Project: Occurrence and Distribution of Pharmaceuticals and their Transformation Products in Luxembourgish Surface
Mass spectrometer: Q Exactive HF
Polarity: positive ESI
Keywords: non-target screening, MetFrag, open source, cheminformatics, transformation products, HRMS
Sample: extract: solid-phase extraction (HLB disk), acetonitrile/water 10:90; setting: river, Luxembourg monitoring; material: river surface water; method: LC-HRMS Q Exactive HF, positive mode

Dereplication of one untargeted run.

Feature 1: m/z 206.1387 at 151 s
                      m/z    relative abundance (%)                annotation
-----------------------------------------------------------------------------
                  70.0653                        12                  C4H8N+
                  88.0759                       100                C4H10NO+
                 101.0599                         9                 C5H9O2+
                 118.0864                         4
                 126.0916                         7 C7H12NO+ (loss of C2H8O3)
                 144.1022                         3
                 188.1284                         3
                 206.1390                        49     C9H20NO4+ precursor
What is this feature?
The ion is C9H20NO4+. Estimated probability 1.00.

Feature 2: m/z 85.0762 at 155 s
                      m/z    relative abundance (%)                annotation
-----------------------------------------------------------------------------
                  53.0025                        12
                  55.0545                         4
                  56.0497                         4   C3H6N+ (loss of CH3N)
                  56.9651                         9
                  57.0337                        16
                  57.0450                         4
                  57.0702                        12
                  67.0544                        22
                  68.0497                       100    C4H6N+ (loss of NH3)
                  85.0762                        78       C4H9N2+ precursor
Best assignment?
C4H9N2+; most likely C4H8N2 as [M+H]+. No structure assigned. Estimated probability 0.94.

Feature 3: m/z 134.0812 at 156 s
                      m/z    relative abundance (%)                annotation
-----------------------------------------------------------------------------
                  56.0498                        17 C3H6N+ (loss of C2H6O3)
                  74.0602                       100 C3H8NO+ (loss of C2H4O2)
                  88.0395                         5 C3H6NO2+ (loss of C2H6O)
                  88.0697                         6
                  98.0967                         4
                 102.0551                         3
                 106.0653                         2
                 116.0708                         4 C5H10NO2+ (loss of H2O)
                 134.0809                        13     C5H12NO3+ precursor
Best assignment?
C5H12NO3+; most likely C5H11NO3 as [M+H]+. No structure assigned. Class: Carboxylic acids and derivatives. Estimated probability 0.99.
Chance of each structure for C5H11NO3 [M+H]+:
0.14 methyl (2S,3S)-2-amino-3-hydroxybutanoate, COC(=O)C(N)C(C)O
0.03 methyl (2S)-2-amino-4-hydroxybutanoate, COC(=O)C(N)CCO (in silico)
0.83 something else

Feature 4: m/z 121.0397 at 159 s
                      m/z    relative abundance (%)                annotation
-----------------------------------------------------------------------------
                  65.0387                         1
                  66.0340                         1
                  67.0544                         1
                  79.0544                         2
                  91.0544                         5
                  93.0449                        32    C5H5N2+ (loss of CO)
                  93.0701                        11
                  95.0493                         5
                  97.0078                         1
                 103.0544                         4
                 104.9483                         2
                 105.0449                         2
                 105.0701                         3
                 106.9640                         1
                 111.0234                         1
                 121.0398                       100      C6H5N2O+ precursor
Which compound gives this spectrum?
The ion is C6H5N2O+. Estimated probability 0.99.
Chance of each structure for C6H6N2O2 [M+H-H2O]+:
0.30 Urocanic acid, O=C(O)C=Cc1cnc[nH]1
0.70 something else

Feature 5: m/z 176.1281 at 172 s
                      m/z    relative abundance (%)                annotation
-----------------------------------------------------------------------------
                  70.0652                        16                  C4H8N+
                  88.0758                       100 C4H10NO+ (loss of C4H8O2)
                 118.9632                         2
                 126.0915                        15 C7H12NO+ (loss of CH6O2)
                 158.1178                         7 C8H16NO2+ (loss of H2O)
                 161.0102                         2
                 162.0128                         5
                 176.1283                        64     C8H18NO3+ precursor
What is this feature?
C8H18NO3+; most likely C8H17NO3 as [M+H]+. No structure assigned. Class: Carboxylic acids and derivatives. Estimated probability 0.99.
Chance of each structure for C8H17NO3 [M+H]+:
0.11 methyl 3-(2-hydroxypropylamino)-2-methylpropanoate, COC(=O)C(C)CNCC(C)O
0.89 something else

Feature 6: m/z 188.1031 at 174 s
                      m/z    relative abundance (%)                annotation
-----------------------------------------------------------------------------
                  60.0446                         7                 C2H6NO+
                  86.0602                         6                 C4H8NO+
                  87.0442                        53                 C4H7O2+
                 104.0706                         2 C4H10NO2+ (loss of C3H4N2O)
                 111.0555                        14 C5H7N2O+ (loss of C2H7NO2)
                 116.9660                         2
                 117.9659                         3
                 124.0755                         2
                 128.0819                        11 C5H10N3O+ (loss of C2H4O2)
                 129.0660                        24 C5H9N2O2+ (loss of C2H5NO)
                 130.9818                         2
                 144.9974                         2
                 145.9971                         7
                 146.0926                        58 C5H12N3O2+ (loss of C2H2O)
                 173.0236                         2
                 173.0837                         7
                 173.9927                        10
                 188.1028                       100    C7H14N3O3+ precursor
Annotation?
C7H14N3O3+; most likely C7H13N3O3 as [M+H]+. No structure assigned. Estimated probability 0.91.
Chance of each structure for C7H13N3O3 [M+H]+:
0.07 CC(=O)NC(=N)NCCCC(=O)O (in silico)
0.04 CC(=O)OC(=O)CCCN=C(N)N (in silico)
0.89 something else

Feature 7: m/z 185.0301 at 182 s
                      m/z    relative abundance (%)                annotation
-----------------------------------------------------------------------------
                  57.0338                         4                  C3H5O+
                  62.9901                         5                  CH3OS+
                  65.0058                         8                  CH5OS+
                 105.0371                        52 C4H9OS+ (loss of CH4O2S)
                 114.9711                         4
                 121.0320                       100 C4H9O2S+ (loss of CH4OS)
                 129.0701                         4
                 130.9821                        14
                 140.0457                         7
                 143.0023                        11
                 143.0857                        16
                 144.9977                         4
                 152.9402                         7
                 157.0723                        51
                 157.1014                        24
                 167.0567                        12
                 170.9974                        12
                 185.0302                        38    C5H13O3S2+ precursor
Which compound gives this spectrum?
C5H13O3S2+; most likely C5H12O3S2 as [M+H]+. No structure assigned. Estimated probability 0.91.
Chance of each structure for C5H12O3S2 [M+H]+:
0.10 1-methylsulfinyl-3-methylsulfonylpropane, CS(=O)CCCS(C)(=O)=O
0.90 something else

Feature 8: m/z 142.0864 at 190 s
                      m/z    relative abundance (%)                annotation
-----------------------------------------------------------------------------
                  55.0181                         4
                  83.0858                         2
                  97.0651                       100  C6H9O+ (loss of CH3NO)
                 124.0761                         3
                 125.0600                        40   C7H9O2+ (loss of NH3)
                 142.0867                        41     C7H12NO2+ precursor
Which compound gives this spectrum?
The ion is C7H12NO2+. Estimated probability 0.99.

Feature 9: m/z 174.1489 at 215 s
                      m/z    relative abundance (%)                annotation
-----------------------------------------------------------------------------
                  86.0965                       100 C5H12N+ (loss of C4H8O2)
                 116.9663                         6
                 130.9820                         4
                 131.9535                         3
                 131.9816                         3
                 145.9970                         3
                 159.0133                         5
                 159.9848                         5
                 160.0134                        33
                 174.1489                        47     C9H20NO2+ precursor
Best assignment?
C9H20NO2+; most likely C9H19NO2 as [M+H]+. No structure assigned. Estimated probability 0.93.

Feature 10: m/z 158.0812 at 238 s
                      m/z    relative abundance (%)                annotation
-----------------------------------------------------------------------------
                  58.0654                         3                  C3H8N+
                  70.0653                        67 C4H8N+ (loss of C3H4O3)
                  72.0809                        18 C4H10N+ (loss of C3H2O3)
                  86.0601                         3 C4H8NO+ (loss of C3H4O2)
                  88.0758                        30 C4H10NO+ (loss of C3H2O2)
                  98.0602                        16 C5H8NO+ (loss of C2H4O2)
                 102.0915                         5 C5H12NO+ (loss of C2O2)
                 112.0758                        52 C6H10NO+ (loss of CH2O2)
                 113.0598                        17 C6H9O2+ (loss of CH3NO)
                 114.9710                         2
                 115.9701                        10
                 129.9858                        21
                 130.0864                        30  C6H12NO2+ (loss of CO)
                 130.9820                         2
                 140.0707                        17 C7H10NO2+ (loss of H2O)
                 144.0015                        28
                 156.0015                         7
                 158.0814                       100     C7H12NO3+ precursor
Best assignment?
The ion is C7H12NO3+. Estimated probability 1.00.

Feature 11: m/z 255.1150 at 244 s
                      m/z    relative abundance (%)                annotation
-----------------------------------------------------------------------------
                 128.0707                         2
                 192.0834                       100 C8H12F2NO2+ (loss of CH5NO2)
                 209.1099                        11 C8H15F2N2O2+ (loss of CH2O2)
                 255.1153                        11  C9H17F2N2O4+ precursor
Identity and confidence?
C9H17F2N2O4+; most likely C9H16F2N2O4 as [M+H]+. No structure assigned. Estimated probability 0.96.
Chance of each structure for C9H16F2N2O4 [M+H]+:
0.12 NC(CCCCNCC(F)(F)C(=O)O)C(=O)O (in silico)
0.04 NC(CCCCC(N)(C(=O)O)C(F)F)C(=O)O (in silico)
0.84 something else

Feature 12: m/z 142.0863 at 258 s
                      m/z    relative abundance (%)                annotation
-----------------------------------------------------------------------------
                  55.0545                        10 C4H7+ (loss of C3H5NO2)
                  58.0654                        14 C3H8N+ (loss of C4H4O2)
                  60.0446                        13 C2H6NO+ (loss of C5H6O)
                  79.0543                        14  C6H7+ (loss of CH5NO2)
                  80.0495                        19 C5H6N+ (loss of C2H6O2)
                  81.0700                        29  C6H9+ (loss of CH3NO2)
                  83.0492                         7 C5H7O+ (loss of C2H5NO)
                  83.0857                        13  C6H11+ (loss of CHNO2)
                  95.0492                         9  C6H7O+ (loss of CH5NO)
                  97.0649                        24  C6H9O+ (loss of CH3NO)
                  97.1014                        15
                 100.0760                         7 C5H10NO+ (loss of C2H2O)
                 107.0492                         7 C7H7O+ (loss of H2O + NH3)
                 114.0914                         7   C6H12NO+ (loss of CO)
                 124.0759                       100  C7H10NO+ (loss of H2O)
                 125.0599                        12   C7H9O2+ (loss of NH3)
                 125.0964                         7
                 142.0865                        62     C7H12NO2+ precursor
Which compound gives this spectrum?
C7H12NO2+; most likely C7H11NO2 as [M+H]+. No structure assigned. Estimated probability 0.93.
Chance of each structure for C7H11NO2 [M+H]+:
0.12 Icofungipen, C=C1CC(N)C(C(=O)O)C1
0.88 something else

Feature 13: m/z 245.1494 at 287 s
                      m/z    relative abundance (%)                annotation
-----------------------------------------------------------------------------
                  70.0288                        17                 C3H4NO+
                 109.1014                       100                  C8H13+
                 137.0963                        22                 C9H13O+
                 139.0753                        14                C8H11O2+
                 143.0857                        27
                 155.1068                        17 C9H15O2+ (loss of C2H6N2O2)
                 156.1022                        41 C8H14NO2+ (loss of C3H7NO2)
                 157.1013                        14
                 165.0913                        31 C10H13O2+ (loss of CH8N2O2)
                 172.1335                        56 C9H18NO2+ (loss of C2H3NO2)
                 173.1175                        87 C9H17O3+ (loss of C2H4N2O)
                 182.1179                        93 C10H16NO2+ (loss of CH5NO2)
                 199.1444                        89 C10H19N2O2+ (loss of CH2O2)
                 200.1284                        37 C10H18NO3+ (loss of CH3NO)
                 210.1126                        28 C11H16NO3+ (loss of H2O + NH3)
                 211.0966                        28
                 228.1231                        30 C11H18NO4+ (loss of NH3)
                 245.1510                        27   C11H21N2O4+ precursor
Best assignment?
C11H21N2O4+; most likely C11H20N2O4 as [M+H]+. No structure assigned. Estimated probability 0.98.

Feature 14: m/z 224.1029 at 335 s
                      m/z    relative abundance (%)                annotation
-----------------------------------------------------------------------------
                  87.0442                         4                 C4H7O2+
                 138.0664                        35 C6H8N3O+ (loss of C4H6O2)
                 165.0547                         5 C9H9O3+ (loss of CH5N3)
                 178.0976                        23 C9H12N3O+ (loss of CH2O2)
                 206.0926                       100 C10H12N3O2+ (loss of H2O)
                 224.1031                        99   C10H14N3O3+ precursor
Best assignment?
C10H14N3O3+; most likely C10H13N3O3 as [M+H]+. No structure assigned. Estimated probability 0.95.

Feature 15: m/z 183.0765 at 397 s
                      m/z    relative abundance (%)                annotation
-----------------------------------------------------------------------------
                  57.0701                         5                   C4H9+
                  80.0496                        39                  C5H6N+
                  81.0700                         5                   C6H9+
                  95.0858                         8  C7H11+ (loss of CN2O3)
                  99.0443                         5 C5H7O2+ (loss of C3H4N2O)
                 105.0337                         5 C7H5O+ (loss of CH6N2O2)
                 109.1014                         5
                 122.0602                        80 C7H8NO+ (loss of CH3NO2)
                 123.0808                         9
                 130.9820                         5
                 137.0962                         6
                 139.0869                         9 C7H11N2O+ (loss of CO2)
                 140.0708                       100 C7H10NO2+ (loss of HNCO)
                 144.9978                         6
                 165.0913                         5
                 166.0504                         9  C8H8NO3+ (loss of NH3)
                 169.0351                         7
                 183.0770                        35    C8H11N2O3+ precursor
What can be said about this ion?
C8H11N2O3+; most likely C8H10N2O3 as [M+H]+. No structure assigned. Estimated probability 0.72.

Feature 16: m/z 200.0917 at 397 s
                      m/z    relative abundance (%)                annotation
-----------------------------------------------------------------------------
                  57.0701                         3
                  74.0601                         3
                  74.0965                         4
                  88.0758                        11                C4H10NO+
                 102.0916                         7 C5H12NO+ (loss of C4H2O3)
                 116.1073                         3
                 126.0915                         6 C7H12NO+ (loss of C2H2O3)
                 130.0500                         4
                 154.0420                        19
                 154.0864                       100 C8H12NO2+ (loss of CH2O2)
                 182.0816                        10 C9H12NO3+ (loss of H2O)
                 186.0244                         7
                 200.0920                        28     C9H14NO4+ precursor
What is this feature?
The ion is C9H14NO4+. Class: Carboxylic acids and derivatives. Estimated probability 1.00.

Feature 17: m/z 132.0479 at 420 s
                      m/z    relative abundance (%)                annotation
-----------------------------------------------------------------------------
                  58.0290                         5 C2H4NO+ (loss of C3H6S)
                  58.0654                         6 C3H8N+ (loss of C2H2OS)
                  70.0653                         8  C4H8N+ (loss of CH2OS)
                  73.0109                         6 C3H5S+ (loss of C2H5NO)
                  86.0571                         8
                 101.0058                       100  C4H5OS+ (loss of CH5N)
                 114.0917                         6
                 117.9459                        12
                 132.0447                        16
Annotation?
The ion is C5H10NOS+. Estimated probability 1.00.

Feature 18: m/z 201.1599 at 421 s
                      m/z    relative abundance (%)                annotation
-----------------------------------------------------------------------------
                  71.0493                         3
                  81.0701                         4
                 121.1014                         5 C9H13+ (loss of CH8N2O2)
                 125.0963                         4 C8H13O+ (loss of C2H8N2O)
                 138.1278                         3
                 139.1121                         4
                 148.1121                         3
                 149.0964                         6
                 154.9819                         4
                 156.9978                         3
                 166.1229                        39 C10H16NO+ (loss of H2O + NH3)
                 167.1069                         7
                 168.9976                         3
                 172.9926                         5
                 183.1497                         9 C10H19N2O+ (loss of H2O)
                 184.1335                       100 C10H18NO2+ (loss of NH3)
                 187.0083                         8
                 201.1599                        51   C10H21N2O2+ precursor
Which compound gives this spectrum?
The ion is C10H21N2O2+. Estimated probability 0.99.

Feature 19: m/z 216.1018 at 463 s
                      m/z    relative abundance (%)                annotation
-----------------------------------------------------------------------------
                  88.0759                         9
                  96.0446                        27                 C5H6NO+
                 121.0650                       100 C8H9O+ (loss of C5H5NO)
                 171.9223                         2
                 173.0812                         2
                 185.0841                         4
                 198.1128                         2
                 203.9120                         3
                 216.1022                        41    C13H14NO2+ precursor
What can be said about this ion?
C13H14NO2+; most likely C13H13NO2 as [M+H]+. No structure assigned. Estimated probability 0.84.

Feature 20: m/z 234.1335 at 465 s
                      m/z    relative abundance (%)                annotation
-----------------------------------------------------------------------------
                  70.0652                         6                  C4H8N+
                  88.0759                       100                C4H10NO+
                 101.0602                         4
                 106.0865                        44               C4H12NO2+
                 111.0442                         5                 C6H7O2+
                 129.0546                         4
                 145.1291                         2
                 155.0709                         2
                 173.0811                        27 C8H13O4+ (loss of C2H7NO)
                 198.1127                         6 C10H16NO3+ (loss of 2 H2O)
                 203.9123                         4
                 216.1030                         2
                 216.1235                        28 C10H18NO4+ (loss of H2O)
                 217.0721                         2
                 234.1345                        21    C10H20NO5+ precursor
What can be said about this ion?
C10H20NO5+; most likely C10H19NO5 as [M+H]+. No structure assigned. Estimated probability 0.99.
Chance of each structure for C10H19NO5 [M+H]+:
0.08 O=C(O)CCCCC(=O)OCCNCCO (in silico)
0.04 6-[bis(2-hydroxyethyl)amino]-6-oxohexanoic acid, O=C(O)CCCCC(=O)N(CCO)CCO (in silico)
0.88 something else

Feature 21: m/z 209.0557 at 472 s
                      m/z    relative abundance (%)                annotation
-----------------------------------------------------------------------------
                  55.0182                        58                  C3H3O+
                  87.0441                         4
                 103.0391                         5
                 113.0422                         4
                 117.0702                         5
                 135.0807                        12
                 137.0349                         8 C6H5N2O2+ (loss of C3H4O2)
                 138.0189                       100 C6H4NO3+ (loss of C3H5NO)
                 148.0396                        21 C8H6NO2+ (loss of CH3NO2)
                 149.0961                         4
                 156.0294                        13 C6H6NO4+ (loss of C3H3N)
                 163.0759                         7
                 166.0503                        80 C8H8NO3+ (loss of HNCO)
                 168.0294                         5 C7H6NO4+ (loss of C2H3N)
                 191.1068                         5
                 191.1434                         4
                 192.0295                        62  C9H6NO4+ (loss of NH3)
                 209.0559                        60     C9H9N2O4+ precursor
Best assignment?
The ion is C9H9N2O4+. Estimated probability 0.97.

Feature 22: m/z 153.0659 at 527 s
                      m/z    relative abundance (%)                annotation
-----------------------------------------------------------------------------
                  79.0543                         2 C6H7+ (loss of CH2N2O2)
                  84.9599                         8
                  93.0700                         3
                  97.0649                         2   C6H9O+ (loss of CN2O)
                 104.9483                         3
                 106.9641                         5
                 107.0606                        23 C6H7N2+ (loss of CH2O2)
                 107.0857                         4
                 108.0684                         3                C6H8N2+•
                 109.0762                        16   C6H9N2+ (loss of CO2)
                 111.0234                         3
                 111.0806                         2
                 125.0390                         2
                 125.0600                         2
                 125.0711                         5   C6H9N2O+ (loss of CO)
                 135.0555                         9  C7H7N2O+ (loss of H2O)
                 135.0807                         3
                 153.0661                       100     C7H9N2O2+ precursor
What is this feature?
C7H9N2O2+; most likely C7H8N2O2 as [M+H]+. No structure assigned. Estimated probability 0.94.

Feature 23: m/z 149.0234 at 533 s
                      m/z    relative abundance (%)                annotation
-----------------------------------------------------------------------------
                  65.0387                         2    C5H5+ (loss of C3O3)
                  79.0543                         1
                  91.0543                         1
                  93.0336                         1   C6H5O+ (loss of C2O2)
                  93.0701                         3
                 105.0336                         2    C7H5O+ (loss of CO2)
                 105.0700                         1
                 107.0494                         1
                 107.0857                         1
                 111.0443                         1
                 121.0286                        16    C7H5O2+ (loss of CO)
                 121.0395                         2
                 121.0649                         3
                 121.1012                         2
                 131.0856                         1
                 134.0476                         4
                 149.0236                       100       C8H5O3+ precursor
What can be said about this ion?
The ion is C8H5O3+. Estimated probability 1.00.

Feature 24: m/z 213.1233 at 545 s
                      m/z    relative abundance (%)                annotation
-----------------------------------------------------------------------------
                  61.0286                         3                 C2H5O2+
                  88.0758                         7                C4H10NO+
                  91.0543                         2                   C7H7+
                 123.0918                         3 C7H11N2+ (loss of C3H6O3)
                 125.0597                         2
                 135.0918                        34 C8H11N2+ (loss of C2H6O3)
                 143.0857                        13
                 147.0915                         3 C9H11N2+ (loss of CH6O3)
                 149.1074                        11 C9H13N2+ (loss of CH2O2 + H2O)
                 151.0868                         4 C8H11N2O+ (loss of C2H6O2)
                 157.1014                        16
                 165.1024                         4 C9H13N2O+ (loss of CH4O2)
                 167.0701                         3 C9H11O3+ (loss of CH6N2)
                 177.1024                        58 C10H13N2O+ (loss of 2 H2O)
                 185.1328                        10
                 195.0753                         3
                 195.1129                        45 C10H15N2O2+ (loss of H2O)
                 213.1236                       100   C10H17N2O3+ precursor
Identity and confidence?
C10H17N2O3+; most likely C10H16N2O3 as [M+H]+. No structure assigned. Class: Diazines. Estimated probability 0.95.
Chance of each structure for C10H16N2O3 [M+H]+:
0.08 Cc1cnc(C)c(CC(O)C(O)CO)n1 (in silico)
0.07 4-(5,6-dimethylpyrazin-2-yl)butane-1,2,3-triol, Cc1ncc(CC(O)C(O)CO)nc1C
0.04 Cc1cnc(CC(O)C(O)CO)c(C)n1 (in silico)
0.81 something else

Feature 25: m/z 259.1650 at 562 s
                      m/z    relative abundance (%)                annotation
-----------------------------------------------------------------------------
                  74.0237                         9                C2H4NO2+
                 123.1169                        28                  C9H15+
                 133.1013                        13                 C10H13+
                 151.1120                         7                C10H15O+
                 161.0962                         8 C11H13O+ (loss of CH10N2O3)
                 169.1226                         8 C10H17O2+ (loss of C2H6N2O2)
                 170.1177                        48 C9H16NO2+ (loss of C3H7NO2)
                 186.1491                        32 C10H20NO2+ (loss of C2H3NO2)
                 187.1331                       100 C10H19O3+ (loss of C2H4N2O)
                 189.0913                        11
                 189.1123                         9 C9H17O4+ (loss of C3H6N2)
                 196.1334                        85 C11H18NO2+ (loss of CH5NO2)
                 213.1599                        66 C11H21N2O2+ (loss of CH2O2)
                 214.1440                        31 C11H20NO3+ (loss of CH3NO)
                 224.1283                        16 C12H18NO3+ (loss of H2O + NH3)
                 225.1122                        31
                 242.1388                        12 C12H20NO4+ (loss of NH3)
                 259.1658                        13   C12H23N2O4+ precursor
What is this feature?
C12H23N2O4+; most likely C12H22N2O4 as [M+H]+. No structure assigned. Estimated probability 0.88.

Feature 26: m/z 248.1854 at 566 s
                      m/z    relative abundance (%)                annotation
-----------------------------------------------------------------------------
                  56.0497                         1
                  60.0810                         7                 C3H10N+
                  69.0700                         5                   C5H9+
                  73.0648                         1
                  81.0336                         1
                  84.0809                        23                 C5H10N+
                  97.0649                         2                  C6H9O+
                 115.0755                         4                C6H11O2+
                 120.0445                         1
                 153.0911                         1
                 165.0548                         5
                 206.0923                         1
                 220.0966                         1
                 220.1081                         1
                 230.0811                         1
                 230.0923                         1
                 230.1173                         1
                 248.1857                       100    C12H26NO4+ precursor
What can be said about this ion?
The ion is C12H26NO4+. Estimated probability 0.97.

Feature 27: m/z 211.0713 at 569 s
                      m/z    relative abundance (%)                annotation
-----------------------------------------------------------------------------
                  95.0859                         3
                 121.0762                         3
                 137.0600                         3
                 137.0712                        11 C7H9N2O+ (loss of C2H2O3)
                 147.0556                         7 C8H7N2O+ (loss of CH2O2 + H2O)
                 149.0712                        14 C8H9N2O+ (loss of CH2O3)
                 151.0396                         3
                 151.0755                         2
                 151.0868                         5
                 165.0553                         3
                 165.0661                        14 C8H9N2O2+ (loss of CH2O2)
                 165.0914                         2
                 167.0818                        64 C8H11N2O2+ (loss of CO2)
                 175.0505                        15 C9H7N2O2+ (loss of 2 H2O)
                 193.0612                       100 C9H9N2O3+ (loss of H2O)
                 193.0866                         3
                 193.0975                         5
                 211.0718                        58    C9H11N2O4+ precursor
Identity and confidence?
C9H11N2O4+; most likely C9H10N2O4 as [M+H]+. No structure assigned. Estimated probability 0.84.

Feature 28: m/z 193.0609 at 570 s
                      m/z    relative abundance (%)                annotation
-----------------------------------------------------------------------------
                  81.0336                         3                  C5H5O+
                 119.0857                         3
                 121.0763                         8  C7H9N2+ (loss of C2O3)
                 123.0918                         3
                 133.0649                         3
                 133.1014                         2
                 137.0712                        11 C7H9N2O+ (loss of C2O2)
                 147.0555                        30 C8H7N2O+ (loss of CH2O2)
                 147.0806                         6
                 149.0712                        14  C8H9N2O+ (loss of CO2)
                 151.0758                         2
                 164.9848                         4
                 165.0662                        17  C8H9N2O2+ (loss of CO)
                 165.0916                         2
                 175.0505                        42 C9H7N2O2+ (loss of H2O)
                 175.0757                         3
                 175.1120                         3
                 193.0612                       100     C9H9N2O3+ precursor
Identity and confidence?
The ion is C9H9N2O3+. Estimated probability 0.99. May be an in-source fragment of 27.

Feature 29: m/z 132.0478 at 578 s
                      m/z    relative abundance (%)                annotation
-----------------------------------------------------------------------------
                  58.0654                         3
                  66.9058                         3
                  73.0107                         8 C3H5S+ (loss of C2H5NO)
                  83.0604                         2
                  86.0571                         5
                  86.0968                         3
                  93.9486                         2
                 101.0058                       100  C4H5OS+ (loss of CH5N)
                 104.0498                         5
                 114.0916                         4
                 132.0442                        28
Which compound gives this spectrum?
The ion is C5H10NOS+. Estimated probability 1.00.
